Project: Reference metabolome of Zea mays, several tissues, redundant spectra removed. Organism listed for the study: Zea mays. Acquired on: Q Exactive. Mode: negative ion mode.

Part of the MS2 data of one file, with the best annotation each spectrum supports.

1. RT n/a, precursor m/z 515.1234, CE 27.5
96.9601 100 HO4S-
515.1236 59 precursor
79.9574 23
455.1836 12
95.9523 10
110.9757 6 CH3O4S-
437.1726 5
485.0766 5 C20H21O12S- (loss of C2H6)
Annotation: C22H27O12S-; most likely C22H28O12S as [M-H]-. No structure assigned.

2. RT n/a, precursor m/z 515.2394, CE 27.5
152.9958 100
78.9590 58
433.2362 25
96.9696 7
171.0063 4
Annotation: Not annotated.

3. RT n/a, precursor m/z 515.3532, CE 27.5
339.2332 100 C23H31O2-
515.3534 58 precursor
163.1129 39 C11H15O-
283.1704 7 C19H23O2-
351.2335 7 C24H31O2-
282.1626 5
177.1284 5 C12H17O-
208.1107 4
Annotation: C35H47O3-; most likely C35H48O3 as [M-H]-. No structure assigned. Likely class: Benzene and substituted derivatives.

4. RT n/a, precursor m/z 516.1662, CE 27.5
306.0769 100
143.0463 75 C5H7N2O3-
128.0353 52 C5H6NO3-
74.0247 22 C2H4NO2-
99.0564 20 C4H7N2O-
272.0891 17 C10H14N3O6-
160.0072 15 C5H6NO3S-
210.0889 14 C9H12N3O3-
254.0785 13 C10H12N3O5-
179.0462 12 C8H7N2O3-
Annotation: C21H30N3O10S-; most likely C21H31N3O10S as [M-H]-. No structure assigned. Likely class: Carboxylic acids and derivatives.

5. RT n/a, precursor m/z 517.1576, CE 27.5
175.0400 100 C10H7O3-
160.0166 96
134.0374 94 C8H6O2-•
193.0506 73 C10H9O4-
517.1566 54 precursor
59.0139 19 C2H3O2-
235.0615 18 C12H11O5-
101.0243 16 C4H5O3-
61.9884 15
149.0606 14 C9H9O2-
Annotation: Ion formula C22H29O14-; adduct and structure open. Likely class: Cinnamic acids and derivatives.
